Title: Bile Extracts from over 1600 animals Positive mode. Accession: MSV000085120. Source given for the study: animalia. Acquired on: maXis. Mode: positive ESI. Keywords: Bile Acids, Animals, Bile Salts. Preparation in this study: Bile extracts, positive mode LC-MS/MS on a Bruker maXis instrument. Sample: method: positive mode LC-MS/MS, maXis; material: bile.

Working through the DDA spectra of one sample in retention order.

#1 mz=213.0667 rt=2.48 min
140.052;131 | 141.053;36 | 167.061;215 = C11H7N2+ | 168.065;32 | 185.072;999 = C11H9N2O+ | 186.076;152 | 213.064;52 = C12H9N2O2+ precursor
Interpretation: Ion C12H9N2O2+, likely [M+H]+ of C12H8N2O2; structure open. Estimated probability 1.00.
Chance of each structure for C12H8N2O2 [M+H]+: 9H-pyrido[3,4-b]indole-3-carboxylic acid, O=C(O)c1cc2c(cn1)[nH]c1ccccc12 (0.24); 1,6-Phenazinediol, O=c1cccc2[nH]c3c(O)cccc3nc1-2 (0.05); other (0.71)

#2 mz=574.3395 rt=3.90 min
126.025;722 | 213.166;272 | 236.060;410 = C8H14NO5S+ | 253.196;999 = C19H25+ | 281.224;259 = C21H29+ | 321.254;528 | 377.285;332 | 502.298;765 = C29H44NO4S+ | 503.297;319 | 520.306;770 = C29H46NO5S+
Interpretation: Level 2: C29H51NO8S | [M+H]+ | CC(CCC(O)C(C)C(=O)NCCS(=O)(=O)O)C1CCC2C3C(O)CC4CC(O)CCC4(C)C3CC(O)C12C Stereochemistry is not determined.

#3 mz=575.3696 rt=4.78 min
126.025;367 | 236.059;277 | 255.211;170 = C19H27+ | 283.242;152 | 323.273;218 = C19H35N2O2+ | 379.298;229 | 504.312;752 = C29H46NO4S+ | 505.317;282 | 522.322;999 = C29H48NO5S+ | 523.326;319
Interpretation: Ion C29H55N2O7S+, likely [M+NH4]+ of C29H51NO7S; structure open. Estimated probability 0.98.
Chance of each structure for C29H51NO7S [M+NH4]+: CC(CCC(O)C(C)C(=O)NCCS(=O)(=O)O)C1CCC2C3C(O)CC4CC(O)CCC4(C)C3CCC12C (in silico) (0.17); other (0.83)

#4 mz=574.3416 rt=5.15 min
126.024;442 = C2H8NO3S+ | 159.119;298 | 236.059;426 = C8H14NO5S+ | 253.198;999 | 321.249;326 | 377.286;386 | 502.304;774 | 518.332;537 | 520.309;746 = C29H46NO5S+ | 522.320;360
Interpretation: C29H51NO8S, [M+H]+: C(CNC(=O)C(C)C(O)CCC(C)C1CCC2C3C(O)CC4CC(O)CCC4(C)C3CC(O)C12C)S(=O)(=O)O or an isomer (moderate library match).

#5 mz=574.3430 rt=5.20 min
126.025;558 | 213.169;373 = C13H25S+ | 227.180;440 = C17H23+ | 236.062;492 | 253.196;984 = C19H25+ | 254.203;349 | 393.313;427 | 502.297;478 = C29H44NO4S+ | 518.327;878 | 520.311;999 = C29H46NO5S+
Interpretation: C29H51NO8S, [M+H]+: CC(CCC(O)C(C)C(=O)NCCS(=O)(=O)O)C1CCC2C3C(O)CC4CC(O)CCC4(C)C3CC(O)C12C or an isomer (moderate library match).

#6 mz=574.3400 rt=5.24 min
126.023;505 = C2H8NO3S+ | 213.166;364 | 236.057;430 | 253.194;948 = C19H25+ | 321.258;549 = C21H37S+ | 377.280;349 | 502.296;853 = C29H44NO4S+ | 503.302;332 | 520.309;999 = C29H46NO5S+ | 521.316;314 = C26H49O8S+
Interpretation: [M+H]+ of C29H51NO8S; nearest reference CC(CCC(O)C(C)C(=O)NCCS(=O)(=O)O)C1CCC2C3C(O)CC4CC(O)CCC4(C)C3CC(O)C12C, or a close isomer.

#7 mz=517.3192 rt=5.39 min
159.118;103 = C12H15+ | 213.164;162 = C16H21+ | 227.180;119 = C17H23+ | 241.194;95 = C18H25+ | 255.210;153 = C19H27+ | 365.319;371 | 366.321;112 | 383.328;286 | 463.286;999 = C27H43O4S+ | 464.287;266
Interpretation: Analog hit: 5beta-Cholestane-3alpha,7alpha,12alpha,26-tetrol | CC(CO)CCCC(C)C1CCC2C3C(O)CC4CC(O)CCC4(C)C3CC(O)C12C | [M+H]+ | delta +79.9568 | +O3S. Formula C27H48O7S, [M+H]+. Treat the relationship as a lead only.

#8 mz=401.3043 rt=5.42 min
145.103;542 = C11H13+ | 183.119;779 = C14H15+ | 185.133;682 = C14H17+ | 195.117;460 = C15H15+ | 197.134;482 = C15H17+ | 225.167;462 = C17H21+ | 239.180;999 = C18H23+ | 347.272;711 = C26H35+ | 365.284;949 = C26H37O+ | 383.293;447 = C26H39O2+
Interpretation: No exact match. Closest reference: 5beta-Bufol, CC(CCCC(C)(O)CO)C1CCC2C3C(O)CC4CC(O)CCC4(C)C3CC(O)C12C ([M+H-2H2O]+ 417.3363), shifted by -16.0313 (-CH4). That gives C26H41O3+. Treat the relationship as a lead only.

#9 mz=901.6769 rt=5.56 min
157.088;94 | 341.283;44 = C24H37O+ | 395.292;38 | 397.308;253 = C27H41O2+ | 398.311;78 | 413.303;33 | 415.319;999 = C27H43O3+ | 416.322;294 | 417.323;39 | 433.329;33
Interpretation: Tentative composition C54H93O10+. Estimated probability 0.77.
Chance of each structure for C27H46O5 [2M+H]+: 3alpha,7alpha,24-trihydroxy-5beta-cholestan-26-oic acid, CC(CCC(O)C(C)C(=O)O)C1CCC2C3C(O)CC4CC(O)CCC4(C)C3CCC12C (0.21); CC(CCC(O)C(C)C(=O)O)C1CCC2C3CC(O)C4CC(O)CCC4(C)C3CCC12C (0.06); 3alpha,12alpha,24R-Trihydroxy-5beta-cholestan-26-oic acid, CC(CCC(O)C(C)C(=O)O)C1CCC2C3CCC4CC(O)CCC4(C)C3CC(O)C12C (0.06); other (0.67)

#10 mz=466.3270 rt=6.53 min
155.011;44 = C3H8O5P+ | 294.314;999 = C20H40N+ | 295.317;181 | 312.325;227 = C20H42NO+ | 313.330;48 | 392.291;43 = C20H43NO4P+ | 448.319;30 | 463.302;38 | 464.297;25 | 466.328;43 = C23H49NO6P+ precursor
Interpretation: Ion C23H49NO6P+, likely [M+H]+ of C23H48NO6P; structure open. Likely class: Glycerophospholipids. Estimated probability 0.98.
Chance of each structure for C23H48NO6P [M+H]+: CCCCCCCCC=CCCCCCCCCNCCOP(=O)(O)OCC(O)CO (in silico) (0.09); other (0.91)

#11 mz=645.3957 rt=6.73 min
184.077;70 | 198.995;43 | 199.023;207 | 244.125;42 | 469.365;999 = C29H50NaO3+ | 470.296;52 | 470.364;369 | 471.335;45 | 628.384;55 | 645.390;86
Interpretation: Ion C35H58NaO9+, likely [M+Na]+ of C35H58O9; structure open. Estimated probability 0.91.

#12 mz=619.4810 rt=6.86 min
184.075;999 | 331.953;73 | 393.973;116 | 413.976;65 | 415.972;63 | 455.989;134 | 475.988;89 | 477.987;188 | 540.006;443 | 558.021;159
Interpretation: Level 3: SM 28:1;O2 | C33H67N2O6P | [M+H]+. Sum composition; the individual chains are not resolved.

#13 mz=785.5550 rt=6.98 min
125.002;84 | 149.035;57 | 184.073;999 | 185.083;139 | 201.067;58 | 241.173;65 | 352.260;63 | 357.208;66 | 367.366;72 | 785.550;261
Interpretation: Unknown.

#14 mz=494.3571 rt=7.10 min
151.080;58 | 155.010;105 = C3H8O5P+ | 156.016;52 | 184.052;48 | 322.346;999 = C22H44N+ | 323.347;238 | 340.357;253 = C22H46NO+ | 341.367;78 | 420.325;61 = C22H47NO4P+ | 494.363;81 = C25H53NO6P+ precursor
Interpretation: Level 3: C25H52NO6P | [M+H]+ | LPE O-20:1 or isomer. Double-bond position and branching are not determined.

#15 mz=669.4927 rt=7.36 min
146.984;236 = C4H4O4P+ | 446.436;59 | 464.453;62 | 486.428;999 | 487.427;284 | 488.443;68 | 610.424;471 = C32H62NNaO6P+ | 611.426;154 | 612.430;47 | 669.490;150 = C35H71N2NaO6P+ precursor
Interpretation: Ion C35H71N2NaO6P+, likely [M+Na]+ of C35H71N2O6P; structure open. Likely class: Sphingolipids. Estimated probability 0.97.

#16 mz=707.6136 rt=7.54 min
184.074;105 | 365.301;999 = C21H42NaO3+ | 366.305;198 | 367.309;22
Interpretation: Ion formula C42H84NaO6+; adduct and structure open. Estimated probability 0.98.

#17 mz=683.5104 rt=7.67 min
146.984;303 | 327.229;109 | 460.450;69 | 478.465;57 | 500.441;999 | 501.444;409 | 502.446;72 | 624.434;583 = C33H64NNaO6P+ | 625.437;234 | 683.511;152 = C36H73N2NaO6P+ precursor
Interpretation: Ion C36H73N2NaO6P+, likely [M+Na]+ of C36H73N2O6P; structure open. Estimated probability 0.96.

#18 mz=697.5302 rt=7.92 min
146.986;358 = C4H4O4P+ | 184.074;83 | 264.265;60 = C16H35NNa+ | 512.438;63 | 514.459;999 | 515.463;308 | 638.450;547 = C34H66NNaO6P+ | 639.456;192 | 640.460;62 | 697.522;135 = C37H75N2NaO6P+ precursor
Interpretation: [M+Na]+ of SM 32:1;O2, C37H75N2O6P. Estimated probability 0.92.

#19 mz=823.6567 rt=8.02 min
423.234;77 | 423.321;999 = C27H44NaO2+ | 424.323;291 | 425.329;53 | 441.335;332 | 442.334;83 | 464.344;55 | 514.464;64 | 638.437;36 | 698.531;24
Interpretation: Ion formula C54H88NaO4+; adduct and structure open. Estimated probability 0.94.

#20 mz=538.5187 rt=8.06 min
196.201;150 | 208.209;656 = C14H26N+ | 226.213;317 | 252.262;126 | 256.258;277 | 264.268;999 = C18H34N+ | 265.270;205 | 282.280;509 = C18H36NO+ | 283.273;145 | 284.302;145
Interpretation: Cer 34:1;O2, C34H67NO3, [M+H]+; ceramide by its class-specific fragments. Sum composition; the individual chains are not resolved.

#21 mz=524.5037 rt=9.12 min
184.893;38 | 208.204;69 | 222.223;78 = C15H28N+ | 236.238;71 = C16H30N+ | 238.256;169 = C16H32N+ | 250.253;999 = C17H32N+ | 251.258;215 | 264.267;35 | 268.263;160 = C17H34NO+ | 522.594;85
Interpretation: Ion C33H66NO3+, likely [M+H]+ of C33H65NO3; structure open. Likely class: Sphingolipids. Estimated probability 0.98.

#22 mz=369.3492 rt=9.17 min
105.072;393 | 109.106;529 | 119.088;384 = C9H11+ | 135.120;514 | 147.118;964 = C11H15+ | 161.134;999 = C12H17+ | 175.148;579 = C13H19+ | 201.163;372 = C15H21+ | 215.177;393 | 369.348;497
Interpretation: Ion formula C27H45+; adduct and structure open. Likely class: Steroids and steroid derivatives. Estimated probability 1.00.

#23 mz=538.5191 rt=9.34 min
208.205;58 = C14H26N+ | 252.266;132 = C17H34N+ | 253.273;29 | 256.262;20 | 264.269;999 = C18H34N+ | 265.272;250 | 266.272;31 | 282.280;186 = C18H36NO+ | 283.281;29 | 520.499;21
Interpretation: Lipid: Cer 18:1;O2/16:0 (C34H67NO3, [M+H]+).

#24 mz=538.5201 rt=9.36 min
208.207;28 | 252.268;115 = C17H34N+ | 253.270;28 | 256.263;26 | 264.268;999 = C18H34N+ | 265.272;189 | 282.280;128 = C18H36NO+ | 283.284;22
Interpretation: [M+H]+ of Cer 18:1;O2/16:0, C34H67NO3 (rule-based lipid annotation). Double-bond positions are not determined.

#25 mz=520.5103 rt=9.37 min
208.207;70 = C14H26N+ | 209.211;27 | 236.238;37 | 252.270;133 = C17H34N+ | 256.260;24 | 264.269;999 = C18H34N+ | 265.273;228 | 282.277;146 = C18H36NO+ | 283.285;35 | 502.500;28
Interpretation: ceramide; Cer 18:1;O2/16:0; C34H67NO3; [M+H-H2O]+. Double-bond positions are not determined.

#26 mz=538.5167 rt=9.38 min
208.206;205 = C14H26N+ | 209.210;33 | 226.219;40 = C14H28NO+ | 236.238;23 | 252.269;134 = C17H34N+ | 253.275;24 | 264.269;999 = C18H34N+ | 265.271;225 | 282.278;163 = C18H36NO+ | 283.284;36
Interpretation: Cer 18:1;O2/16:0, C34H67NO3, [M+H]+; ceramide by its class-specific fragments. Double-bond positions are not determined.

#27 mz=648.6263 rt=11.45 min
252.267;160 = C17H34N+ | 253.277;53 | 264.180;30 | 264.268;999 = C18H34N+ | 265.269;180 | 266.280;26 | 282.279;235 = C18H36NO+ | 283.293;31 | 630.576;24 | 645.602;26
Interpretation: ceramide; Cer 18:1;O2/24:1; C42H81NO3; [M+H]+. Double-bond positions are not determined.
